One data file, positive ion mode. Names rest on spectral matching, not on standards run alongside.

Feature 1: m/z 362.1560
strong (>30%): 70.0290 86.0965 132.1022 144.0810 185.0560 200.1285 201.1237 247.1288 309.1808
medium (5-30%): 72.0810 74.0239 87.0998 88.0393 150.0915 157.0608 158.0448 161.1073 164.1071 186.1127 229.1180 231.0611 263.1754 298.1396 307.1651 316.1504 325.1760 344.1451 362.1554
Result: Likely formula C14H23N3O8 ([M+H]+, ion C14H24N3O8+). Confidence 0.93. RT = 1.3 min.
Fragment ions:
- 362.1554 C14H24N3O8+ (precursor)
- 344.1451 C14H22N3O7+ (H2O lost)
- 316.1504 C13H22N3O6+ (CH2O2 lost)
- 298.1396 C13H20N3O5+ (CH2O2 + H2O lost)
- 247.1288 C10H19N2O5+
- 231.0611 C8H11N2O6+
- 229.1180 C10H17N2O4+
- 201.1237 C9H17N2O3+
- 200.1285 C10H18NO3+
- 186.1127 C9H16NO3+
- 185.0560 C7H9N2O4+
- 164.1071 C10H14NO+
- 161.1073 C10H13N2+
- 158.0448 C6H8NO4+
- 157.0608 C6H9N2O3+
- 150.0915 C9H12NO+
- 144.0810 C10H10N+
- 132.1022 C6H14NO2+
- 88.0393 C3H6NO2+
- 86.0965 C5H12N+
- 74.0239 C2H4NO2+
- 72.0810 C4H10N+
- 70.0290 C3H4NO+
Possible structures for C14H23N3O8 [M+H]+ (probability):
- Asp-Asp-Ile, CCC(C)C(NC(=O)C(CC(=O)O)NC(=O)C(N)CC(=O)O)C(=O)O 0.12
- Asp-Asp-Leu, CC(C)CC(NC(=O)C(CC(=O)O)NC(=O)C(N)CC(=O)O)C(=O)O 0.11
- other 0.77

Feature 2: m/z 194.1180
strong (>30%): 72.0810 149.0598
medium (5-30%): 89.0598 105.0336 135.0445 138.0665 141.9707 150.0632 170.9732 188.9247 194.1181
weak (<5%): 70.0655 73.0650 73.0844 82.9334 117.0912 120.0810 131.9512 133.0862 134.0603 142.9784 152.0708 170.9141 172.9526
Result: Ion formula C11H16NO2+; adduct and structure open. Class: Benzene and substituted derivatives. Possibly formed in the source. Confidence 0.93. RT = 1.7 min.
Fragment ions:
- 194.1181 C11H16NO2+ (precursor)
- 149.0598 C9H9O2+ (C2H7N lost)
- 135.0445 C8H7O2+ (C3H9N lost)
- 117.0912 C6H13O2+ (C5H3N lost)
- 105.0336 C7H5O+ (C4H11NO lost)
- 72.0810 C4H10N+
- 70.0655 C4H8N+

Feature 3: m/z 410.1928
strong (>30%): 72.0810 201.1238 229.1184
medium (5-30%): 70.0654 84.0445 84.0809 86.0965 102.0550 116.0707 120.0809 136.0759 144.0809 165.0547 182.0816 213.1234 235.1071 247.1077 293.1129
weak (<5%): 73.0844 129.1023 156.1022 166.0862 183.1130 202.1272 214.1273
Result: Likely formula C19H27N3O7 ([M+H]+, ion C19H28N3O7+). Class: Polypeptides. Confidence 0.98. RT = 1.5 min.
Fragment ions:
- 293.1129 C14H17N2O5+
- 247.1077 C13H15N2O3+
- 235.1071 C12H15N2O3+
- 229.1184 C10H17N2O4+
- 213.1234 C10H17N2O3+
- 201.1238 C9H17N2O3+
- 183.1130 C9H15N2O2+
- 182.0816 C9H12NO3+
- 165.0547 C9H9O3+
- 144.0809 C10H10N+
- 136.0759 C8H10NO+
- 120.0809 C8H10N+
- 116.0707 C5H10NO2+
- 102.0550 C4H8NO2+
- 86.0965 C5H12N+
- 84.0809 C5H10N+
- 84.0445 C4H6NO+
- 72.0810 C4H10N+
- 70.0654 C4H8N+
Possible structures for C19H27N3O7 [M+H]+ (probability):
- Val-Glu-Tyr, CC(C)C(N)C(=O)NC(CCC(=O)O)C(=O)NC(Cc1ccc(O)cc1)C(=O)O 0.48
- Glu-Val-Tyr, CC(C)C(NC(=O)C(N)CCC(=O)O)C(=O)NC(Cc1ccc(O)cc1)C(=O)O 0.08
- other 0.44

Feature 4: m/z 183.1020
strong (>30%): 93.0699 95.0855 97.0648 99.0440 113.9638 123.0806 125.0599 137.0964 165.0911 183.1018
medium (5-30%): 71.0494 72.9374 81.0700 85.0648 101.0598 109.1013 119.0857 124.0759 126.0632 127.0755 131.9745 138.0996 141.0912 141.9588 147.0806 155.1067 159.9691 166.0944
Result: Ion formula C10H15O3+; adduct and structure open. Confidence 1.00. RT = 1.7 min.
Fragment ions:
- 183.1018 C10H15O3+ (precursor)
- 165.0911 C10H13O2+ (H2O lost)
- 155.1067 C9H15O2+ (CO lost)
- 147.0806 C10H11O+ (2 H2O lost)
- 141.0912 C8H13O2+ (C2H2O lost)
- 137.0964 C9H13O+ (CH2O2 lost)
- 127.0755 C7H11O2+ (C3H4O lost)
- 125.0599 C7H9O2+ (C3H6O lost)
- 123.0806 C8H11O+ (C2H4O2 lost)
- 119.0857 C9H11+ (CH2O2 + H2O lost)
- 109.1013 C8H13+ (C2H2O3 lost)
- 101.0598 C5H9O2+ (C5H6O lost)
- 99.0440 C5H7O2+ (C5H8O lost)
- 97.0648 C6H9O+ (C4H6O2 lost)
- 95.0855 C7H11+ (C3H4O3 lost)
- 93.0699 C7H9+ (C3H6O3 lost)
- 85.0648 C5H9O+ (C5H6O2 lost)
- 81.0700 C6H9+
- 71.0494 C4H7O+

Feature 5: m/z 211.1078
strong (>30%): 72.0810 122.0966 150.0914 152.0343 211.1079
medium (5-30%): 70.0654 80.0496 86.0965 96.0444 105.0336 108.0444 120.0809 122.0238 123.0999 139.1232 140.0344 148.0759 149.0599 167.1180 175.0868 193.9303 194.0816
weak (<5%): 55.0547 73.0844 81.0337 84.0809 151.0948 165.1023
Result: Likely formula C10H14N2O3 ([M+H]+, ion C10H15N2O3+). Confidence 0.90. RT = 1.3 min.
Fragment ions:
- 211.1079 C10H15N2O3+ (precursor)
- 194.0816 C10H12NO3+ (NH3 lost)
- 175.0868 C10H11N2O+ (2 H2O lost)
- 167.1180 C9H15N2O+ (CO2 lost)
- 165.1023 C9H13N2O+ (CH2O2 lost)
- 152.0343 C7H6NO3+ (C3H9N lost)
- 150.0914 C9H12NO+ (CH3NO2 lost)
- 149.0599 C9H9O2+ (CH6N2O lost)
- 148.0759 C9H10NO+ (CH5NO2 lost)
- 140.0344 C6H6NO3+ (C4H9N lost)
- 139.1232 C8H15N2+ (C2O3 lost)
- 122.0966 C8H12N+ (C2H3NO3 lost)
- 122.0238 C6H4NO2+ (C4H11NO lost)
- 120.0809 C8H10N+ (C2H5NO3 lost)
- 108.0444 C6H6NO+
- 105.0336 C7H5O+
- 96.0444 C5H6NO+
- 86.0965 C5H12N+
- 80.0496 C5H6N+
- 72.0810 C4H10N+
- 70.0654 C4H8N+
Possible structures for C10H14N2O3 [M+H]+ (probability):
- NCCCCn1c(C=O)ccc1C(=O)O (in silico) 0.12
- other 0.88

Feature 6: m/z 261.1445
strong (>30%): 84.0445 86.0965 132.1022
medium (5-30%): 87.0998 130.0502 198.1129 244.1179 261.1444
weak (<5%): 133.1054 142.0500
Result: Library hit: gamma-Glutamylleucine; C11H20N2O5; [M+H]+; CC(C)CC(NC(=O)CCC(N)C(=O)O)C(=O)O. No standard was run, so an isomer is possible. RT = 1.1 min.
Fragment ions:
- 261.1444 C11H21N2O5+ (precursor)
- 244.1179 C11H18NO5+ (NH3 lost)
- 198.1129 C10H16NO3+ (CH5NO2 lost)
- 142.0500 C6H8NO3+
- 132.1022 C6H14NO2+
- 130.0502 C5H8NO3+
- 86.0965 C5H12N+
- 84.0445 C4H6NO+

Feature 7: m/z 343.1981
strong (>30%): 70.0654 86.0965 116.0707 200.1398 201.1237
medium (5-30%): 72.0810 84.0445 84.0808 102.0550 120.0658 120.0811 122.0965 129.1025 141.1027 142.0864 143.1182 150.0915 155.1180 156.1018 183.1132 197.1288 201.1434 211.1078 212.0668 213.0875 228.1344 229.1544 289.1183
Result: Likely formula C15H26N4O5 ([M+H]+, ion C15H27N4O5+). Class: Carboxylic acids and derivatives. Confidence 0.94. RT = 1.8 min.
Fragment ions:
- 229.1544 C11H21N2O3+
- 228.1344 C10H18N3O3+
- 213.0875 C9H13N2O4+
- 212.0668 C8H10N3O4+
- 211.1078 C10H15N2O3+
- 201.1237 C9H17N2O3+
- 200.1398 C9H18N3O2+
- 197.1288 C10H17N2O2+
- 183.1132 C9H15N2O2+
- 156.1018 C8H14NO2+
- 155.1180 C8H15N2O+
- 150.0915 C9H12NO+
- 143.1182 C7H15N2O+
- 142.0864 C7H12NO2+
- 141.1027 C7H13N2O+
- 129.1025 C6H13N2O+
- 122.0965 C8H12N+
- 120.0811 C8H10N+
- 120.0658 C4H10NO3+
- 116.0707 C5H10NO2+
- 102.0550 C4H8NO2+
- 86.0965 C5H12N+
- 84.0808 C5H10N+
- 84.0445 C4H6NO+
- 72.0810 C4H10N+
- 70.0654 C4H8N+
Possible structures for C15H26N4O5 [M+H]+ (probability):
- Asn-Ile-Pro, CCC(C)C(NC(=O)C(N)CC(N)=O)C(=O)N1CCCC1C(=O)O 0.11
- Asn-Leu-Pro, CC(C)CC(NC(=O)C(N)CC(N)=O)C(=O)N1CCCC1C(=O)O 0.06
- other 0.83

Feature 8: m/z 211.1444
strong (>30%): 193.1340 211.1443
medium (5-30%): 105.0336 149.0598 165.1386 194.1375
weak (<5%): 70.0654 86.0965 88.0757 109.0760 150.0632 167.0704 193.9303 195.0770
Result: Ion formula C11H19N2O2+; adduct and structure open. Confidence 0.94. RT = 1.7 min.
Fragment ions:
- 211.1443 C11H19N2O2+ (precursor)
- 193.1340 C11H17N2O+ (H2O lost)
- 165.1386 C10H17N2+ (CH2O2 lost)
- 105.0336 C7H5O+
- 86.0965 C5H12N+
- 70.0654 C4H8N+

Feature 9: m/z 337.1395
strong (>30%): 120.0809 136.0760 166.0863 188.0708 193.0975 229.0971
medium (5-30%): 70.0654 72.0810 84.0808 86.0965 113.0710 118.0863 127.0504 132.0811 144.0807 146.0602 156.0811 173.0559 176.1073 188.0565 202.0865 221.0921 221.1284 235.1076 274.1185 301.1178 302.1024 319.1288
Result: Best ion formula, uncertain: C16H21N2O6+. Confidence 0.52. RT = 1.4 min.
Fragment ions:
- 319.1288 C16H19N2O5+ (H2O lost)
- 302.1024 C16H16NO5+ (H2O + NH3 lost)
- 301.1178 C16H17N2O4+ (2 H2O lost)
- 235.1076 C12H15N2O3+
- 229.0971 C13H13N2O2+
- 221.1284 C12H17N2O2+
- 221.0921 C11H13N2O3+
- 202.0865 C12H12NO2+
- 193.0975 C10H13N2O2+
- 188.0708 C11H10NO2+
- 188.0565 C7H10NO5+
- 176.1073 C11H14NO+
- 173.0559 C6H9N2O4+
- 166.0863 C9H12NO2+
- 156.0811 C11H10N+
- 146.0602 C9H8NO+
- 144.0807 C10H10N+
- 136.0760 C8H10NO+
- 132.0811 C9H10N+
- 127.0504 C5H7N2O2+
- 120.0809 C8H10N+
- 118.0863 C5H12NO2+
- 113.0710 C5H9N2O+
- 86.0965 C5H12N+
- 84.0808 C5H10N+
- 72.0810 C4H10N+
- 70.0654 C4H8N+

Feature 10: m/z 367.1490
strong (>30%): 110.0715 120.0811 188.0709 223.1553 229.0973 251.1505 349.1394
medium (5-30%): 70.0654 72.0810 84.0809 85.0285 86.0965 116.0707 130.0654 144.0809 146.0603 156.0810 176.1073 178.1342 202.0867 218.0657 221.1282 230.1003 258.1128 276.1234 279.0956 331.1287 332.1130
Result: Likely formula C17H22N2O7 ([M+H]+, ion C17H23N2O7+). Confidence 0.96. RT = 1.1 min.
Fragment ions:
- 349.1394 C17H21N2O6+ (H2O lost)
- 332.1130 C17H18NO6+ (H2O + NH3 lost)
- 331.1287 C17H19N2O5+ (2 H2O lost)
- 276.1234 C15H18NO4+ (C2H5NO3 lost)
- 258.1128 C15H16NO3+
- 229.0973 C13H13N2O2+
- 221.1282 C12H17N2O2+
- 218.0657 C8H12NO6+
- 202.0867 C12H12NO2+
- 188.0709 C11H10NO2+
- 176.1073 C11H14NO+
- 156.0810 C11H10N+
- 146.0603 C9H8NO+
- 144.0809 C10H10N+
- 130.0654 C9H8N+
- 120.0811 C8H10N+
- 116.0707 C5H10NO2+
- 86.0965 C5H12N+
- 85.0285 C4H5O2+
- 84.0809 C5H10N+
- 72.0810 C4H10N+
- 70.0654 C4H8N+
Possible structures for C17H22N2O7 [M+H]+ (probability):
- 1-beta-D-Glucopyranosyl-L-tryptophan, NC(Cc1cn(C2OC(CO)C(O)C(O)C2O)c2ccccc12)C(=O)O 0.09
- Tryptophan 2-C-mannoside, NC(Cc1c(C2OC(CO)C(O)C(O)C2O)[nH]c2ccccc12)C(=O)O 0.06
- other 0.85

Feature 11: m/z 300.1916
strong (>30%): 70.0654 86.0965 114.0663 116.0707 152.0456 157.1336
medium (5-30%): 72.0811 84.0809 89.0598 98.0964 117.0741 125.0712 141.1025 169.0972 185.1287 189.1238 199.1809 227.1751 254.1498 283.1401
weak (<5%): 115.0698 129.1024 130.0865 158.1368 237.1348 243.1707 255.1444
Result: Likely formula C14H25N3O4 ([M+H]+, ion C14H26N3O4+). Class: Carboxylic acids and derivatives. Confidence 0.95. RT = 1.7 min.
Fragment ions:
- 254.1498 C12H20N3O3+ (C2H6O lost)
- 227.1751 C12H23N2O2+ (C2H3NO2 lost)
- 199.1809 C11H23N2O+
- 189.1238 C8H17N2O3+
- 185.1287 C9H17N2O2+
- 169.0972 C8H13N2O2+
- 157.1336 C8H17N2O+
- 152.0456 C6H6N3O2+
- 141.1025 C7H13N2O+
- 130.0865 C6H12NO2+
- 125.0712 C6H9N2O+
- 116.0707 C5H10NO2+
- 114.0663 C4H8N3O+
- 98.0964 C6H12N+
- 86.0965 C5H12N+
- 84.0809 C5H10N+
- 72.0811 C4H10N+
- 70.0654 C4H8N+
Possible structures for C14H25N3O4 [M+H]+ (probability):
- Ala-Ile-Pro, CCC(C)C(NC(=O)C(C)N)C(=O)N1CCCC1C(=O)O 0.34
- Ala-Leu-Pro, CC(C)CC(NC(=O)C(C)N)C(=O)N1CCCC1C(=O)O 0.09
- Leu-Ala-Pro, CC(C)CC(N)C(=O)NC(C)C(=O)N1CCCC1C(=O)O 0.04
- other 0.53

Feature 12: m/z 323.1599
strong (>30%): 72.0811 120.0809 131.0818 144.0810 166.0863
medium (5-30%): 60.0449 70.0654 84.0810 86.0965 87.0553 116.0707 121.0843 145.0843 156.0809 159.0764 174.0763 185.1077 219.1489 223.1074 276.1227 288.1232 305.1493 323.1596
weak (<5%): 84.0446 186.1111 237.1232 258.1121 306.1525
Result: Likely formula C16H22N2O5 ([M+H]+, ion C16H23N2O5+). Confidence 0.94. RT = 1.4 min.
Fragment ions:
- 323.1596 C16H23N2O5+ (precursor)
- 305.1493 C16H21N2O4+ (H2O lost)
- 288.1232 C16H18NO4+ (H2O + NH3 lost)
- 276.1227 C15H18NO4+ (CH5NO lost)
- 258.1121 C15H16NO3+ (CH7NO2 lost)
- 237.1232 C12H17N2O3+ (C4H6O2 lost)
- 223.1074 C11H15N2O3+
- 219.1489 C13H19N2O+
- 185.1077 C12H13N2+
- 174.0763 C7H12NO4+
- 166.0863 C9H12NO2+
- 159.0764 C6H11N2O3+
- 156.0809 C11H10N+
- 144.0810 C10H10N+
- 131.0818 C5H11N2O2+
- 120.0809 C8H10N+
- 116.0707 C5H10NO2+
- 87.0553 C3H7N2O+
- 86.0965 C5H12N+
- 84.0810 C5H10N+
- 84.0446 C4H6NO+
- 72.0811 C4H10N+
- 70.0654 C4H8N+
- 60.0449 C2H6NO+

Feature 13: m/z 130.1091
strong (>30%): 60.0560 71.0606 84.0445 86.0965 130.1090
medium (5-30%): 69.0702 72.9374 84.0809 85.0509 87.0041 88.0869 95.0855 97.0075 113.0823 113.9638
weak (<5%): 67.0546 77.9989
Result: Likely formula C4H11N5 ([M+H]+, ion C4H12N5+). Confidence 0.97. RT = 1.2 min.
Fragment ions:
- 130.1090 C4H12N5+ (precursor)
- 113.0823 C4H9N4+ (NH3 lost)
- 88.0869 C3H10N3+ (CH2N2 lost)
- 71.0606 C3H7N2+ (CH5N3 lost)

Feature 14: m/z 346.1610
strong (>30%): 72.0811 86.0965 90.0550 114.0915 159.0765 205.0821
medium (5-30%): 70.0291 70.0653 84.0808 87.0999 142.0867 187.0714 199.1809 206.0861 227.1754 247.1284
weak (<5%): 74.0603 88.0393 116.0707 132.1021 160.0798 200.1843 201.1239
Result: Likely formula C14H23N3O7 ([M+H]+, ion C14H24N3O7+). Confidence 0.97. RT = 1.3 min.
Fragment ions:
- 247.1284 C10H19N2O5+ (C4H5NO2 lost)
- 227.1754 C12H23N2O2+
- 205.0821 C7H13N2O5+
- 201.1239 C9H17N2O3+
- 199.1809 C11H23N2O+
- 187.0714 C7H11N2O4+
- 159.0765 C6H11N2O3+
- 142.0867 C7H12NO2+
- 114.0915 C6H12NO+
- 90.0550 C3H8NO2+
- 86.0965 C5H12N+
- 84.0808 C5H10N+
- 74.0603 C3H8NO+
- 72.0811 C4H10N+
- 70.0653 C4H8N+
- 70.0291 C3H4NO+
Possible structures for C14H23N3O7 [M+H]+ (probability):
- CC(=O)NC(C(=O)NC(CC(=O)O)C(=O)NC(C)C(=O)O)C(C)C (in silico) 0.09
- CC(=O)NC(C(=O)NC(C)C(=O)NC(CC(=O)O)C(=O)O)C(C)C 0.06
- other 0.85

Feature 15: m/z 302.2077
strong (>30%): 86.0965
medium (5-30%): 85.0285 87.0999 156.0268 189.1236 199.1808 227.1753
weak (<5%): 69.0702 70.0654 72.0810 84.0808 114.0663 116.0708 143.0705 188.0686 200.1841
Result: Likely formula C14H27N3O4 ([M+H]+, ion C14H28N3O4+). Confidence 0.94. RT = 1.2 min.
Fragment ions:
- 227.1753 C12H23N2O2+ (C2H5NO2 lost)
- 199.1808 C11H23N2O+
- 189.1236 C8H17N2O3+
- 116.0708 C5H10NO2+
- 86.0965 C5H12N+
- 85.0285 C4H5O2+
- 72.0810 C4H10N+
- 70.0654 C4H8N+

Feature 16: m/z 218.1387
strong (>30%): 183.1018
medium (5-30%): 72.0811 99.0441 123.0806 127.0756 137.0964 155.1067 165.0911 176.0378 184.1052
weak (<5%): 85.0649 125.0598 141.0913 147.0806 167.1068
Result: Likely formula C10H16O4 ([M+NH4]+, ion C10H20NO4+). Confidence 0.98. RT = 1.6 min.
Fragment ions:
- 183.1018 C10H15O3+ (H2O + NH3 lost)
- 165.0911 C10H13O2+ (2 H2O + NH3 lost)
- 155.1067 C9H15O2+ (CH5NO2 lost)
- 141.0913 C8H13O2+ (C2H7NO2 lost)
- 137.0964 C9H13O+ (CH7NO3 lost)
- 127.0756 C7H11O2+ (C3H9NO2 lost)
- 123.0806 C8H11O+ (C2H9NO3 lost)
- 99.0441 C5H7O2+
- 85.0649 C5H9O+
Possible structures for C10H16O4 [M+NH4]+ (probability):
- 6,9-dioxo-decanoic acid, CC(=O)CCC(=O)CCCCC(=O)O 0.18
- other 0.82

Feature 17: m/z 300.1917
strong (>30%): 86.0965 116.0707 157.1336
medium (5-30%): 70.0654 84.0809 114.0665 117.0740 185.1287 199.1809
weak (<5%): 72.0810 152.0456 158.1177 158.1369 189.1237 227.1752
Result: Likely formula C14H25N3O4 ([M+H]+, ion C14H26N3O4+). Class: Carboxylic acids and derivatives. Confidence 0.98. RT = 1.3 min.
Fragment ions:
- 227.1752 C12H23N2O2+ (C2H3NO2 lost)
- 199.1809 C11H23N2O+
- 189.1237 C8H17N2O3+
- 185.1287 C9H17N2O2+
- 157.1336 C8H17N2O+
- 116.0707 C5H10NO2+
- 114.0665 C4H8N3O+
- 86.0965 C5H12N+
- 84.0809 C5H10N+
- 72.0810 C4H10N+
- 70.0654 C4H8N+
Possible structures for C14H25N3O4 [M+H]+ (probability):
- Ala-Ile-Pro, CCC(C)C(NC(=O)C(C)N)C(=O)N1CCCC1C(=O)O 0.34
- Ala-Leu-Pro, CC(C)CC(NC(=O)C(C)N)C(=O)N1CCCC1C(=O)O 0.09
- Leu-Ala-Pro, CC(C)CC(N)C(=O)NC(C)C(=O)N1CCCC1C(=O)O 0.04
- other 0.53

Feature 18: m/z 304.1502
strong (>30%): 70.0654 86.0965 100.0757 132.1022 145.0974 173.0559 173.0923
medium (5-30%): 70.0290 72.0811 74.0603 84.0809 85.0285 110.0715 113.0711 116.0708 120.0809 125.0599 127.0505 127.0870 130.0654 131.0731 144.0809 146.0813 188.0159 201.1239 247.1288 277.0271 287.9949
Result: Likely formula C12H21N3O6 ([M+H]+, ion C12H22N3O6+). Confidence 0.93. RT = 1.1 min.
Fragment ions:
- 247.1288 C10H19N2O5+ (C2H3NO lost)
- 201.1239 C9H17N2O3+
- 173.0923 C7H13N2O3+
- 173.0559 C6H9N2O4+
- 146.0813 C6H12NO3+
- 145.0974 C6H13N2O2+
- 144.0809 C10H10N+
- 132.1022 C6H14NO2+
- 130.0654 C9H8N+
- 127.0870 C6H11N2O+
- 127.0505 C5H7N2O2+
- 125.0599 C7H9O2+
- 120.0809 C8H10N+
- 116.0708 C5H10NO2+
- 113.0711 C5H9N2O+
- 110.0715 C5H8N3+
- 100.0757 C5H10NO+
- 86.0965 C5H12N+
- 85.0285 C4H5O2+
- 84.0809 C5H10N+
- 74.0603 C3H8NO+
- 72.0811 C4H10N+
- 70.0654 C4H8N+
- 70.0290 C3H4NO+

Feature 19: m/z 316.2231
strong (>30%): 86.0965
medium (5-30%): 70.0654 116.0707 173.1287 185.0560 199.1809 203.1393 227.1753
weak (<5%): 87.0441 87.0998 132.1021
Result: Likely formula C15H29N3O4 ([M+H]+, ion C15H30N3O4+). Confidence 0.99. RT = 1.7 min.
Fragment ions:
- 227.1753 C12H23N2O2+ (C3H7NO2 lost)
- 203.1393 C9H19N2O3+
- 199.1809 C11H23N2O+
- 173.1287 C8H17N2O2+
- 116.0707 C5H10NO2+
- 87.0441 C4H7O2+
- 86.0965 C5H12N+
- 70.0654 C4H8N+

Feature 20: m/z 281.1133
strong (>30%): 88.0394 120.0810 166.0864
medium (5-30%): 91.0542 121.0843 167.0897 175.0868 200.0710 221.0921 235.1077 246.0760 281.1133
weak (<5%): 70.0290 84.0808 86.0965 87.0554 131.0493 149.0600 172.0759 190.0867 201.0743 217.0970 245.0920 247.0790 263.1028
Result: Putatively Asp-Phe (C13H16N2O5, [M+H]+): NC(CC(=O)O)C(=O)NC(Cc1ccccc1)C(=O)O Stereochemistry is not determined. Compound class: Carboxylic acids and derivatives. RT = 1.1 min.
Fragment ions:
- 281.1133 C13H17N2O5+ (precursor)
- 263.1028 C13H15N2O4+ (H2O lost)
- 246.0760 C13H12NO4+ (H2O + NH3 lost)
- 245.0920 C13H13N2O3+ (2 H2O lost)
- 235.1077 C12H15N2O3+ (CH2O2 lost)
- 221.0921 C11H13N2O3+ from *C(N)C(=O)NC(Cc1ccccc1)C(=O)O
- 217.0970 C12H13N2O2+ (CH2O2 + H2O lost)
- 200.0710 C12H10NO2+ (CH7NO3 lost)
- 190.0867 C11H12NO2+ (C2H5NO3 lost)
- 175.0868 C10H11N2O+
- 172.0759 C11H10NO+
- 166.0864 C9H12NO2+ from *NC(Cc1ccccc1)C(=O)O
- 149.0600 C9H9O2+ from *C(Cc1ccccc1)C(=O)O
- 131.0493 C9H7O+
- 120.0810 C8H10N+ phenylalanine immonium
- 91.0542 C7H7+ benzyl/tropylium
- 88.0394 C3H6NO2+
- 70.0290 C3H4NO+

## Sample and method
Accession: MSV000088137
